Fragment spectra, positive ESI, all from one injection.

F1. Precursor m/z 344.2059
81.0699: 0.071 "C6H9+", 109.0646: 0.135 "C7H9O+"
113.0595: 1.000 "C6H9O2+", 153.0907: 0.337 "C9H13O2+ (C8H17NO4 lost)"
Annotation?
Ion formula C17H30NO6+; adduct and structure open. RT = 280 s

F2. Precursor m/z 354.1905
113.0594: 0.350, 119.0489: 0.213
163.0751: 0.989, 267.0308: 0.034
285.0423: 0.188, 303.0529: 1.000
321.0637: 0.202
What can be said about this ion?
No confident match or formula. RT = 282 s

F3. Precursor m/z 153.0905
79.0543: 0.133 "C6H7+ (C3H6O2 lost)", 81.0699: 0.583 "C6H9+ (C3H4O2 lost)"
89.0017: 0.037, 109.0646: 0.862 "C7H9O+ (C2H4O lost)"
111.9683: 0.031, 153.0907: 1.000 "precursor"
What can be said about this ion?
Ion formula C9H13O2+; adduct and structure open. RT = 286 s

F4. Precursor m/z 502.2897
121.0644: 0.042 "C8H9O+", 135.0800: 0.185 "C9H11O+"
139.0749: 0.041 "C8H11O2+", 161.0957: 0.038
179.1061: 1.000 "C11H15O2+", 213.1228: 0.693 "C10H17N2O3+"
307.1640: 0.066 "C16H23N2O4+ (C11H17NO2 lost)", 347.1956: 0.048 "C19H27N2O4+ (C8H13NO2 lost)"
351.1906: 0.295 "C18H27N2O5+ (C9H13NO lost)", 485.2634: 0.414 "C27H37N2O6+ (NH3 lost)"
What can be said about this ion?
Ion formula C27H40N3O6+; adduct and structure open. Class: Benzene and substituted derivatives. RT = 287 s

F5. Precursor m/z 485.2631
88.0391: 0.049 "C3H6NO2+", 121.0645: 0.051 "C8H9O+"
135.0800: 0.261 "C9H11O+", 139.0749: 0.045 "C8H11O2+"
161.0957: 0.043 "C11H13O+", 179.1061: 1.000 "C11H15O2+"
213.1228: 0.716 "C10H17N2O3+", 307.1640: 0.039
351.1906: 0.243 "C18H27N2O5+ (C9H10O lost)", 485.2634: 0.140 "precursor"
What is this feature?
Ion formula C27H37N2O6+; adduct and structure open. RT = 287 s

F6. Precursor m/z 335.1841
85.0647: 0.206 "C5H9O+", 113.0595: 1.000 "C6H9O2+"
159.0802: 0.036, 161.0958: 0.121 "C11H13O+ (C8H14O4 lost)"
187.1113: 0.093 "C13H15O+ (C6H12O4 lost)", 249.1481: 0.059 "C15H21O3+ (C4H6O2 lost)"
317.1742: 0.085 "C19H25O4+ (H2O lost)"
Best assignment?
Ion formula C19H27O5+; adduct and structure open. RT = 287 s

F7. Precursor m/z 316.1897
84.0808: 0.067 "C5H10N+", 86.0964: 0.938 "C5H12N+"
112.0754: 0.205 "C6H10NO+", 113.0595: 0.037
135.0438: 1.000 "C8H7O2+ (C11H19NO lost)", 168.1381: 0.052
183.0802: 0.049, 187.0751: 0.069 "C12H11O2+ (C7H15NO lost)"
194.1535: 0.139 "C12H20NO+ (C7H6O2 lost)", 201.0905: 0.040
213.0906: 0.172 "C14H13O2+ (C5H13NO lost)", 231.1012: 0.142 "C14H15O3+ (C5H11N lost)"
316.1899: 0.838 "precursor"
Which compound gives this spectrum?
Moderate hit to piperettine, C1CCCN(C(=O)CCCCC=Cc2ccc3c(c2)OCO3)C1; C19H25NO3 as [M+H]+. The formula is firmer than the structure. Belongs to Organoheterocyclic compounds / Benzodioxoles. RT = 289 s

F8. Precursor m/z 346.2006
121.1009: 0.048 "C9H13+", 138.0546: 0.041 "C7H8NO2+"
150.0547: 0.045 "C8H8NO2+ (C12H20O2 lost)", 166.0859: 0.131 "C9H12NO2+ (C11H16O2 lost)"
178.0858: 1.000 "C10H12NO2+ (C10H16O2 lost)", 346.2006: 0.416 "precursor"
Which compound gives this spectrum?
Ion formula C20H28NO4+; adduct and structure open. Class: Benzene and substituted derivatives. RT = 292 s

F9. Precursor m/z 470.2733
107.0852: 0.049 "C8H11+", 113.0594: 1.000 "C6H9O2+"
121.1008: 0.060 "C9H13+", 161.1321: 0.149 "C12H17+"
163.0750: 0.031, 177.1269: 0.384 "C12H17O+"
179.1425: 0.144 "C12H19O+", 189.1268: 0.115 "C13H17O+"
205.1218: 0.127 "C13H17O2+", 207.1374: 0.219 "C13H19O2+"
235.1322: 0.094 "C14H19O3+", 249.1478: 0.052 "C15H21O3+"
279.1580: 0.063 "C16H23O4+ (C8H17NO4 lost)", 435.2365: 0.129 "C24H35O7+ (H2O + NH3 lost)"
What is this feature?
C24H40NO8+; most likely C24H36O8 as [M+NH4]+. No structure assigned. RT = 295 s

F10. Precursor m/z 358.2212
87.0440: 0.052 "C4H7O2+", 95.0854: 0.927 "C7H11+"
113.0595: 0.626 "C6H9O2+", 123.0802: 0.071 "C8H11O+"
167.1063: 1.000 "C10H15O2+ (C8H17NO4 lost)"
What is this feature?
Ion formula C18H32NO6+; adduct and structure open. Class: Carboxylic acids and derivatives. RT = 295 s

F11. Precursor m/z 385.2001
113.0594: 1.000 "C6H9O2+", 135.0800: 0.212 "C9H11O+"
179.1062: 0.366 "C11H15O2+"
Identity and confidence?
C23H29O5+; most likely C23H28O5 as [M+H]+. No structure assigned. Class: Benzene and substituted derivatives. RT = 300 s.
Candidates for C23H28O5 [M+H]+, with the chance of each: 0.19 C=C(C)C(=O)OCCOc1ccc(C(C)(C)c2ccc(OCCO)cc2)cc1 (in silico) | 0.81 none of these

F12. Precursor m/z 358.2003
81.0699: 0.246 "C6H9+", 91.0540: 0.062 "C7H7+"
95.0853: 0.145 "C7H11+", 107.0488: 0.099 "C7H7O+"
113.0594: 0.756 "C6H9O2+", 117.0696: 0.063 "C9H9+"
123.0801: 0.173 "C8H11O+", 131.0489: 0.156 "C9H7O+"
133.0644: 0.075 "C9H9O+", 135.0800: 0.249 "C9H11O+"
145.0645: 0.447 "C10H9O+", 145.1008: 0.156 "C11H13+"
147.0801: 0.421 "C10H11O+", 149.0594: 0.042 "C9H9O2+"
155.0853: 0.051 "C12H11+", 158.0724: 0.132 "C11H10O+•"
159.0802: 0.059 "C11H11O+ (C10H17NO3 lost)", 161.0957: 0.063 "C11H13O+ (C10H15NO3 lost)"
167.1063: 0.236 "C10H15O2+ (C11H13NO2 lost)", 173.0958: 0.258 "C12H13O+ (C9H15NO3 lost)"
191.1062: 1.000 "C12H15O2+ (C9H13NO2 lost)", 358.2001: 0.046 "precursor"
Identity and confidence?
C21H28NO4+; most likely C21H24O4 as [M+NH4]+. No structure assigned. RT = 303 s

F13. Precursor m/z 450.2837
81.0698: 0.043 "C6H9+", 109.1009: 0.260 "C8H13+"
123.1165: 0.374 "C9H15+", 135.0801: 0.046 "C9H11O+"
137.0958: 0.819 "C9H13O+", 151.1114: 0.132 "C10H15O+"
159.1165: 0.043 "C12H15+", 163.0750: 0.061 "C10H11O2+"
173.1321: 0.122 "C13H17+", 179.1062: 0.085 "C11H15O2+"
181.0855: 0.056 "C10H13O3+", 191.1425: 0.083 "C13H19O+"
201.1267: 0.081 "C14H17O+", 205.1218: 0.084 "C13H17O2+"
209.1532: 0.180 "C13H21O2+", 219.1376: 0.644 "C14H19O2+"
237.1480: 0.659 "C14H21O3+", 247.1322: 0.236 "C15H19O3+"
265.1427: 1.000 "C15H21O4+ (C10H19NO2 lost)", 415.2469: 0.388 "C25H35O5+ (H2O + NH3 lost)"
433.2575: 0.406 "C25H37O6+ (NH3 lost)", 450.2893: 0.051 "precursor"
Best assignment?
Ion formula probably C25H40NO6+. RT = 307 s

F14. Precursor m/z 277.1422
79.0542: 0.049 "C6H7+ (C10H14O4 lost)", 87.0439: 0.092 "C4H7O2+ (C12H14O2 lost)"
107.0488: 0.102 "C7H7O+ (C9H14O3 lost)", 117.0695: 0.048 "C9H9+ (C7H12O4 lost)"
131.0488: 0.108 "C9H7O+ (C7H14O3 lost)", 133.0644: 0.046 "C9H9O+ (C7H12O3 lost)"
135.0436: 0.486 "C8H7O2+ (C8H14O2 lost)", 143.0699: 1.000 "C7H11O3+ (C9H10O lost)"
145.0643: 0.099 "C10H9O+ (C6H12O3 lost)", 145.1007: 0.046 "C11H13+ (C5H8O4 lost)"
147.0799: 0.044 "C10H11O+ (C6H10O3 lost)", 158.0721: 0.032
173.0956: 0.777 "C12H13O+ (C4H8O3 lost)", 203.1060: 0.069 "C13H15O2+ (C3H6O2 lost)"
277.1422: 0.042 "precursor"
Best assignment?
Ion formula probably C16H21O4+. RT = 317 s

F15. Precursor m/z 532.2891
113.0594: 0.446 "C6H9O2+", 131.0700: 1.000 "C6H11O3+"
135.0800: 0.040, 145.0855: 0.039
173.0957: 0.059 "C12H13O+", 179.1062: 0.062 "C11H15O2+"
265.1426: 0.218 "C15H21O4+", 291.1581: 0.088 "C17H23O4+"
What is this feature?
C29H42NO8+; most likely C29H38O8 as [M+NH4]+. No structure assigned. Class: Benzene and substituted derivatives. RT = 320 s

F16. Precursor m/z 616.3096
87.0440: 0.036, 97.0646: 0.146 "C6H9O+"
113.0595: 0.587 "C6H9O2+", 135.0801: 0.056 "C9H11O+"
143.0700: 1.000 "C7H11O3+", 153.0907: 0.031
161.0959: 0.033, 173.0958: 0.434 "C12H13O+"
187.0961: 0.056 "C9H15O4+", 191.1063: 0.050 "C12H15O2+"
229.1069: 0.038, 259.1347: 0.062
277.1426: 0.162 "C16H21O4+", 305.1527: 0.047 "C21H21O2+"
495.2372: 0.072 "C29H35O7+ (C4H11NO3 lost)"
Identity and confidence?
C33H46NO10+; most likely C33H42O10 as [M+NH4]+. No structure assigned. Class: Benzene and substituted derivatives. RT = 323 s

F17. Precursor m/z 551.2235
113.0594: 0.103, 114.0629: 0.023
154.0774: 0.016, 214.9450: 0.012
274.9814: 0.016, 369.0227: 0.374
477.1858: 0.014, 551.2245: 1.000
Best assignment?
No confident match or formula. RT = 325 s

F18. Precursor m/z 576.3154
87.0439: 0.558 "C4H7O2+", 113.0594: 1.000 "C6H9O2+"
135.0800: 0.100 "C9H11O+", 161.0957: 0.067 "C11H13O+"
265.1427: 0.184 "C15H21O4+", 291.1581: 0.298 "C17H23O4+"
309.1685: 0.102 "C17H25O5+", 335.1843: 0.068 "C19H27O5+"
What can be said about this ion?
Level 3: related to the [M+NH4]+ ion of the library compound, C=C(C)C(=O)OCCOCCOCCOc1ccc(C(C)(C)c2ccc(OCCOCCOCCOC(=O)C(=C)C)cc2)cc1, with -C4H6O (-70.0419 Da). That gives C31H42O9 ([M+NH4]+). The scaffold is a hypothesis. RT = 330 s

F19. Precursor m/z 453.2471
81.0698: 0.098 "C6H9+", 109.1009: 0.109 "C8H13+"
113.0593: 1.000 "C6H9O2+", 123.1163: 0.434 "C9H15+"
129.0541: 0.040 "C6H9O3+", 133.1006: 0.052 "C10H13+"
151.0750: 0.055 "C9H11O2+", 151.1112: 0.188 "C10H15O+"
207.1373: 0.071 "C13H19O2+", 235.1321: 0.100 "C14H19O3+"
453.2468: 0.117 "precursor"
What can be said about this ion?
Ion formula C24H37O8+; adduct and structure open. RT = 331 s

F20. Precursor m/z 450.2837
81.0698: 0.046 "C6H9+", 107.0852: 0.046 "C8H11+"
109.0645: 0.137 "C7H9O+", 109.1009: 0.083 "C8H13+"
121.1008: 0.035, 123.0803: 0.042 "C8H11O+"
123.1164: 0.833 "C9H15+", 151.1113: 1.000 "C10H15O+"
265.1423: 0.041 "C15H21O4+ (C10H19NO2 lost)", 283.1529: 0.791 "C15H23O5+ (C10H17NO lost)"
433.2573: 0.139 "C25H37O6+ (NH3 lost)"
What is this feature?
C25H40NO6+; most likely C25H36O6 as [M+NH4]+. No structure assigned. RT = 337 s

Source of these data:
Species: Homo sapiens
MS platform: Q Exactive
Material: tooth powder
Extract: methanol-water (1:1)
Clinical group: no disease reported
Method: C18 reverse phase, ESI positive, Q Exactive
Project: phase2 1000 teeth
